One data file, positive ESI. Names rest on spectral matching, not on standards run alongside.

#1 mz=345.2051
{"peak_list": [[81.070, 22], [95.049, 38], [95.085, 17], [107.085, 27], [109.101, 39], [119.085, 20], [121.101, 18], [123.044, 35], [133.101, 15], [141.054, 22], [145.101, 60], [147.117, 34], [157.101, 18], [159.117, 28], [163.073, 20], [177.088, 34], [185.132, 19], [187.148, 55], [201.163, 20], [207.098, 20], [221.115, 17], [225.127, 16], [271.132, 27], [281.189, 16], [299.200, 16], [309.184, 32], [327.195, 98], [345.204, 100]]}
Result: The ion is C21H29O4+. It comes off at 4.3 min.
Peaks: 81.070 = C6H9+; 95.049 = C6H7O+; 95.085 = C7H11+; 107.085 = C8H11+; 109.101 = C8H13+; 119.085 = C9H11+; 121.101 = C9H13+; 123.044 = C7H7O2+; 133.101 = C10H13+; 141.054 = C7H9O3+; 145.101 = C11H13+; 147.117 = C11H15+; 157.101 = C12H13+; 159.117 = C12H15+; 185.132 = C14H17+; 187.148 = C14H19+; 201.163 = C15H21+; 225.127 = C16H17O+; 271.132 = C17H19O3+ loss of C4H10O; 281.189 = C20H25O+ loss of CH2O2 + H2O; 299.200 = C20H27O2+ loss of CH2O2; 309.184 = C21H25O2+ loss of 2 H2O; 327.195 = C21H27O3+ loss of H2O; 345.204 = C21H29O4+ (precursor)

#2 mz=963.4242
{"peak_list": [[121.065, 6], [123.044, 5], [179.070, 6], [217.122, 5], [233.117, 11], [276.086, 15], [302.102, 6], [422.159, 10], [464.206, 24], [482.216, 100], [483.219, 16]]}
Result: No annotation. It comes off at 4.3 min.

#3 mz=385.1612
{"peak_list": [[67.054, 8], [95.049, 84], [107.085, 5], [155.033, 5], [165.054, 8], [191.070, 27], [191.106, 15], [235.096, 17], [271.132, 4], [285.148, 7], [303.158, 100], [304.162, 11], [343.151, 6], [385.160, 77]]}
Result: C20H26NaO6+; most likely C20H26O6 as [M+Na]+. No structure assigned. It comes off at 4.3 min.
Peaks: 67.054 = C5H7+; 95.049 = C6H7O+; 107.085 = C8H11+; 155.033 = C7H7O4+; 165.054 = C9H9O3+; 191.070 = C11H11O3+; 191.106 = C12H15O2+; 235.096 = C13H15O4+; 271.132 = C17H19O3+; 285.148 = C18H21O3+; 303.158 = C18H23O4+ loss of C2H3NaO2; 343.151 = C18H24NaO5+ loss of C2H2O; 385.160 = C20H26NaO6+ (precursor)

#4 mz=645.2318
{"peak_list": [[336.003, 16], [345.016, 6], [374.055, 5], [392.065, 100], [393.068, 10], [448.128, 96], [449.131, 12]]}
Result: Not annotated. It comes off at 4.3 min.

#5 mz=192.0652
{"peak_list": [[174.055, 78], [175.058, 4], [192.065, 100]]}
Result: The ion is C10H10NO3+. It comes off at 4.4 min.
Peaks: 174.055 = C10H8NO2+ loss of H2O; 192.065 = C10H10NO3+ (precursor)

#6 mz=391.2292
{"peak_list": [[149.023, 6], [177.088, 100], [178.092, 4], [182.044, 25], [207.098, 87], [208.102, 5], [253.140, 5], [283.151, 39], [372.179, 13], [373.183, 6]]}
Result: Tentative: Hexa(methoxymethyl)melamine (C15H30N6O6, [M+H]+), COCN(COC)c1nc(N(COC)COC)nc(N(COC)COC)n1, or a close isomer. It comes off at 4.4 min.
Peaks: 177.088 = C7H9N6+; 207.098 = C8H11N6O+

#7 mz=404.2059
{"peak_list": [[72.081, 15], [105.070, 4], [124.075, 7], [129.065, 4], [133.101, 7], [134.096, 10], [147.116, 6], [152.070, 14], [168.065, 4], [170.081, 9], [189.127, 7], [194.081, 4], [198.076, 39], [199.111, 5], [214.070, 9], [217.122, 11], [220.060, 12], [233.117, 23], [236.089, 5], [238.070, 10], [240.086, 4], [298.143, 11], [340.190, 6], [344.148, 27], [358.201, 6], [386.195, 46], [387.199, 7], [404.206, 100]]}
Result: C22H30NO6+; most likely C22H29NO6 as [M+H]+. No structure assigned. It comes off at 4.4 min.
Peaks: 72.081 = C4H10N+; 105.070 = C8H9+; 124.075 = C7H10NO+; 133.101 = C10H13+; 134.096 = C9H12N+; 147.116 = C11H15+; 152.070 = C8H10NO2+; 168.065 = C8H10NO3+; 170.081 = C8H12NO3+; 189.127 = C13H17O+; 194.081 = C10H12NO3+; 198.076 = C9H12NO4+; 199.111 = C14H15O+; 214.070 = C9H12NO5+; 217.122 = C14H17O2+; 220.060 = C11H10NO4+; 233.117 = C14H17O3+; 238.070 = C11H12NO5+; 240.086 = C11H14NO5+; 298.143 = C18H20NO3+; 340.190 = C21H26NO3+ loss of CH2O2 + H2O; 344.148 = C19H22NO5+ loss of C3H8O; 358.201 = C21H28NO4+ loss of CH2O2; 386.195 = C22H28NO5+ loss of H2O; 404.206 = C22H30NO6+ (precursor)

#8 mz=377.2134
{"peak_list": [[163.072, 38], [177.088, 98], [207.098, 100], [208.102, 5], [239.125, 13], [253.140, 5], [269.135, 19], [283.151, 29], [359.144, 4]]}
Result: [M+H]+ of C14H28N6O6; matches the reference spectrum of COCN(CO)c1nc(N(COC)COC)nc(N(COC)COC)n1. It comes off at 4.4 min.
Peaks: 163.072 = C6H7N6+; 177.088 = C7H9N6+; 207.098 = C8H11N6O+; 283.151 = C11H19N6O3+ loss of C3H10O3

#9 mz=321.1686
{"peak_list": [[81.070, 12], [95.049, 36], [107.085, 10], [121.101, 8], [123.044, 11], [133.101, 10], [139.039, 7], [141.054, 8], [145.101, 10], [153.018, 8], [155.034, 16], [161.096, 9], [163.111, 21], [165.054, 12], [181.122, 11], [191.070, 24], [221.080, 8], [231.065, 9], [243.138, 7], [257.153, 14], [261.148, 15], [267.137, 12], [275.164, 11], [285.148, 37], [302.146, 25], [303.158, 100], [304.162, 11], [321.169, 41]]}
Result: C18H25O5+; most likely C18H24O5 as [M+H]+. No structure assigned. It comes off at 4.4 min.
Peaks: 81.070 = C6H9+; 95.049 = C6H7O+; 107.085 = C8H11+; 121.101 = C9H13+; 123.044 = C7H7O2+; 133.101 = C10H13+; 139.039 = C7H7O3+; 141.054 = C7H9O3+; 145.101 = C11H13+; 153.018 = C7H5O4+; 155.034 = C7H7O4+; 161.096 = C11H13O+; 163.111 = C11H15O+; 165.054 = C9H9O3+; 181.122 = C11H17O2+; 191.070 = C11H11O3+; 221.080 = C12H13O4+; 243.138 = C16H19O2+ loss of C2H6O3; 257.153 = C17H21O2+ loss of CH2O2 + H2O; 261.148 = C16H21O3+ loss of C2H4O2; 267.137 = C18H19O2+ loss of 3 H2O; 275.164 = C17H23O3+ loss of CH2O2; 285.148 = C18H21O3+ loss of 2 H2O; 303.158 = C18H23O4+ loss of H2O; 321.169 = C18H25O5+ (precursor)

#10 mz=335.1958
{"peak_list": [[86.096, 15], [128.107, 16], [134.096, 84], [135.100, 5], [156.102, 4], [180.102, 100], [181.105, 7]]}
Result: C18H27N2O4+; most likely C18H26N2O4 as [M+H]+. No structure assigned. Likely class: Carboxylic acids and derivatives. It comes off at 4.4 min.
Chance of each structure for C18H26N2O4 [M+H]+: Simplicilliumtide H, CCC(C)C(NC(C)=O)C(=O)N(C)C(Cc1ccccc1)C(=O)O: 0.24; CC(=O)NC(CC(C)C)C(=O)N(C)C(Cc1ccccc1)C(=O)O (in silico): 0.06; something else: 0.70
Peaks: 86.096 = C5H12N+; 128.107 = C7H14NO+; 134.096 = C9H12N+; 156.102 = C8H14NO2+; 180.102 = C10H14NO2+

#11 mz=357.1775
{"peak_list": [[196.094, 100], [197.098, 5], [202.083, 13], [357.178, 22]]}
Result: C18H26N2NaO4+; most likely C18H26N2O4 as [M+Na]+. No structure assigned. It comes off at 4.4 min.
Chance of each structure for C18H26N2O4 [M+Na]+: Simplicilliumtide H, CCC(C)C(NC(C)=O)C(=O)N(C)C(Cc1ccccc1)C(=O)O: 0.28; CC(=O)NC(CC(C)C)C(=O)N(C)C(Cc1ccccc1)C(=O)O (in silico): 0.10; CC(NC(=O)C(C)(C)C)C(=O)N(C)C(Cc1ccccc1)C(=O)O: 0.06; something else: 0.56
Peaks: 196.094 = C8H15NNaO3+; 202.083 = C10H13NNaO2+; 357.178 = C18H26N2NaO4+ (precursor)

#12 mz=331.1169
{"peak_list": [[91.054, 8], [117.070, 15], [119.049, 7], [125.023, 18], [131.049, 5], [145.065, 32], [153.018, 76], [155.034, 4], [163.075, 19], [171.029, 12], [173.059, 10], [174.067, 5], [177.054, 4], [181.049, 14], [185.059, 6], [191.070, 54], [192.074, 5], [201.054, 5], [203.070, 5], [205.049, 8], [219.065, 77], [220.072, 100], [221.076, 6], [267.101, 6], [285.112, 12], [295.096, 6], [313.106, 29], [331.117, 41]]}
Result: C18H19O6+; most likely C18H18O6 as [M+H]+. No structure assigned. It comes off at 4.4 min.
Peaks: 91.054 = C7H7+; 117.070 = C9H9+; 119.049 = C8H7O+; 125.023 = C6H5O3+; 131.049 = C9H7O+; 145.065 = C10H9O+; 153.018 = C7H5O4+; 155.034 = C7H7O4+; 163.075 = C10H11O2+; 171.029 = C7H7O5+; 173.059 = C11H9O2+; 177.054 = C10H9O3+; 181.049 = C9H9O4+; 185.059 = C12H9O2+; 191.070 = C11H11O3+; 201.054 = C12H9O3+; 203.070 = C12H11O3+; 205.049 = C11H9O4+; 219.065 = C12H11O4+; 220.072 = C12H12O4+•; 267.101 = C17H15O3+ loss of CH2O2 + H2O; 285.112 = C17H17O4+ loss of CH2O2; 295.096 = C18H15O4+ loss of 2 H2O; 313.106 = C18H17O5+ loss of H2O; 331.117 = C18H19O6+ (precursor)

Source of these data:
Organism or sample type: Alternaria
Mass spectrometer: Q Exactive
Time: 3 weeks
Material: fungal culture extract
Method: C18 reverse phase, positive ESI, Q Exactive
Extract: ethyl acetate
Data set: Chemical and Genetic Fungal Diversity
